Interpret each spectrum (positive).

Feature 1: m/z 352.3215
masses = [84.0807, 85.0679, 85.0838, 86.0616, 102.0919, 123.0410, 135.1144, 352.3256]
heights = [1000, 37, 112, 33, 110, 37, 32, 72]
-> The ion is C22H42NO2+. Estimated probability 0.99. It comes off at 8.9 min.
Assigned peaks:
  102.0919 = C5H12NO+
  84.0807 = C5H10N+

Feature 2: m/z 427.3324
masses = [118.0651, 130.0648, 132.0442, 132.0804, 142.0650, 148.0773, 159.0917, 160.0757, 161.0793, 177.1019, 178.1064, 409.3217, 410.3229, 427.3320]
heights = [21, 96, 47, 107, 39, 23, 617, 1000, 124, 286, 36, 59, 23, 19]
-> Level 3: related to FA 17:1 amide of tryptophan, with -CO (-27.9949 Da). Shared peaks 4, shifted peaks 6. That gives C27H42N2O2 ([M+H]+). The scaffold is a hypothesis. It comes off at 8.8 min.
Assigned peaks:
  427.3320 = precursor
  409.3217 = C27H41N2O+ (H2O lost)
  177.1019 = C10H13N2O+
  160.0757 = C10H10NO+
  159.0917 = C10H11N2+
  142.0650 = C10H8N+
  132.0804 = C9H10N+
  130.0648 = C9H8N+
  118.0651 = C8H8N+

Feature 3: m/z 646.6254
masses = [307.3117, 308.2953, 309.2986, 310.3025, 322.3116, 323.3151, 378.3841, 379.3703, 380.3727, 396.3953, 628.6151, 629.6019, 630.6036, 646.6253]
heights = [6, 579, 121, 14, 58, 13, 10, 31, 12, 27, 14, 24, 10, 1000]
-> Ion C41H80N3O2+, likely [M+H]+ of C41H79N3O2; structure open. Estimated probability 0.91. It comes off at 8.9 min.
Candidates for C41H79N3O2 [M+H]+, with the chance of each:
  CCCCCCCCC=CCCCCCCCC(=O)NCCCNCCNC(=O)CCCCCCCC=CCCCCCCCC (in silico) (0.05)
  CCCCCCCC=CCCCCCCCC(=O)NCCCCNCCCNC(=O)CCCCCCCC=CCCCCCCC (in silico) (0.05)
  something else (0.90)
Assigned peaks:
  646.6253 = precursor
  396.3953 = C24H50N3O+
  322.3116 = C21H40NO+
  308.2953 = C20H38NO+

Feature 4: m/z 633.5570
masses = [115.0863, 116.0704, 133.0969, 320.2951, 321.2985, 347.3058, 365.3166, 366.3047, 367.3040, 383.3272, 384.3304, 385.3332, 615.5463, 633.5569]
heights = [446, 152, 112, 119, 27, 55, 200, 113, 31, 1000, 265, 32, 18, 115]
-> Best formula C39H72N2O4 as [M+H]+; not identified further. It comes off at 10.5 min.
Assigned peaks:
  633.5569 = precursor
  383.3272 = C22H43N2O3+
  365.3166 = C22H41N2O2+
  347.3058 = C22H39N2O+
  320.2951 = C21H38NO+
  133.0969 = C5H13N2O2+
  116.0704 = C5H10NO2+
  115.0863 = C5H11N2O+

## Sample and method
Mass spectrometer: maXis
Run type: standard
Method: LC-MS/MS positive mode, maXis Q-ToF
Material: synthetic N-acyl amide mixture from C17:1 fatty acid
Study: Synthetic mixtures of acyl amides
